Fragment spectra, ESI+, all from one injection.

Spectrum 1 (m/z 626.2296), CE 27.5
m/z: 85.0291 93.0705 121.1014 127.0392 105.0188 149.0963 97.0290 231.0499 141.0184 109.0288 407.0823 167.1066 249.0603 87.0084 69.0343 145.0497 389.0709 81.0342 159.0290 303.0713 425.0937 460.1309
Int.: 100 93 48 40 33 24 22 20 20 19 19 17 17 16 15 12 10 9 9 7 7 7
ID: Composition C25H40NO17+; not identified further.
Peak formulas, by exact mass: 69.0343 C4H5O+; 81.0342 C5H5O+; 85.0291 C4H5O2+; 87.0084 C3H3O3+; 93.0705 C7H9+; 97.0290 C5H5O2+; 105.0188 C3H5O4+; 109.0288 C6H5O2+; 121.1014 C9H13+; 127.0392 C6H7O3+; 141.0184 C6H5O4+; 145.0497 C6H9O4+; 149.0963 C10H13O+; 159.0290 C6H7O5+; 167.1066 C10H15O2+; 231.0499 C9H11O7+; 249.0603 C9H13O8+; 303.0713 C12H15O9+; 389.0709 C15H17O12+; 407.0823 C15H19O13+; 425.0937 C15H21O14+; 460.1309 C15H26NO15+

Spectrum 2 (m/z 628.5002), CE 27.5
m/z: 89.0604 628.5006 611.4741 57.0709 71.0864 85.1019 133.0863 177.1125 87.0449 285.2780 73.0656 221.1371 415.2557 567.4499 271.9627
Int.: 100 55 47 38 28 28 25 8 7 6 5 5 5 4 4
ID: Likely formula C32H66O10 ([M+NH4]+, ion C32H70NO10+). Class: Organooxygen compounds.
Ranked candidates for C32H66O10 [M+NH4]+: CCCCCCCCCCCCCCOCCOCCOCCOCCOCCOCCOCCOCCOCCO: 0.50; not listed: 0.50
Peak formulas, by exact mass: 57.0709 C4H9+; 71.0864 C5H11+; 73.0656 C4H9O+; 85.1019 C6H13+; 87.0449 C4H7O2+; 89.0604 C4H9O2+; 133.0863 C6H13O3+; 177.1125 C8H17O4+; 415.2557 C18H39O10+; 611.4741 C32H67O10+ (loss of NH3); 628.5006 precursor

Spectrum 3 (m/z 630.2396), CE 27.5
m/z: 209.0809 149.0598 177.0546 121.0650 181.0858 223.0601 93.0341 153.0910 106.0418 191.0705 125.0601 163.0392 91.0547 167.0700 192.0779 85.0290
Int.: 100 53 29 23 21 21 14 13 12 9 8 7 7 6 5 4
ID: Likely formula C28H36O15 ([M+NH4]+, ion C28H40NO15+).
Peak formulas, by exact mass: 85.0290 C4H5O2+; 91.0547 C7H7+; 93.0341 C6H5O+; 106.0418 C7H6O+•; 121.0650 C8H9O+; 125.0601 C7H9O2+; 149.0598 C9H9O2+; 153.0910 C9H13O2+; 163.0392 C9H7O3+; 167.0700 C9H11O3+; 177.0546 C10H9O3+; 181.0858 C10H13O3+; 191.0705 C11H11O3+; 209.0809 C11H13O4+; 223.0601 C11H11O5+

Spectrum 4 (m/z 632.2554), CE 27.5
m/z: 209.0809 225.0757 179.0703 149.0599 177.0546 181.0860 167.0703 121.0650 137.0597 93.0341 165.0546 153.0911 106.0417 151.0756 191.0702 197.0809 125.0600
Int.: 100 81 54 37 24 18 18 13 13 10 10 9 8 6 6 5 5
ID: Likely formula C28H38O15 ([M+NH4]+, ion C28H42NO15+).
Peak formulas, by exact mass: 93.0341 C6H5O+; 121.0650 C8H9O+; 125.0600 C7H9O2+; 137.0597 C8H9O2+; 149.0599 C9H9O2+; 151.0756 C9H11O2+; 153.0911 C9H13O2+; 165.0546 C9H9O3+; 167.0703 C9H11O3+; 177.0546 C10H9O3+; 179.0703 C10H11O3+; 181.0860 C10H13O3+; 191.0702 C11H11O3+; 197.0809 C10H13O4+; 209.0809 C11H13O4+; 225.0757 C11H13O5+

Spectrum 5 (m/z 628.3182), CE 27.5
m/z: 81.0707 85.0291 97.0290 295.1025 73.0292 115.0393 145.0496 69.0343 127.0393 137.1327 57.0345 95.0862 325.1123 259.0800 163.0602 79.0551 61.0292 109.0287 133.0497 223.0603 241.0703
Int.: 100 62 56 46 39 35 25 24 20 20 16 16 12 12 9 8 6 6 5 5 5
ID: Likely formula C27H46O15 ([M+NH4]+, ion C27H50NO15+).
Peak formulas, by exact mass: 57.0345 C3H5O+; 61.0292 C2H5O2+; 69.0343 C4H5O+; 73.0292 C3H5O2+; 79.0551 C6H7+; 81.0707 C6H9+; 85.0291 C4H5O2+; 95.0862 C7H11+; 97.0290 C5H5O2+; 109.0287 C6H5O2+; 115.0393 C5H7O3+; 127.0393 C6H7O3+; 133.0497 C5H9O4+; 137.1327 C10H17+; 145.0496 C6H9O4+; 163.0602 C6H11O5+; 223.0603 C11H11O5+; 241.0703 C11H13O6+; 295.1025 C11H19O9+

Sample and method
Study organism: Selaginella moellendorffii
MS platform: Q Exactive
Project: Reference metabolome of Selaginella moellendorffii, several tissues, redundant spectra removed
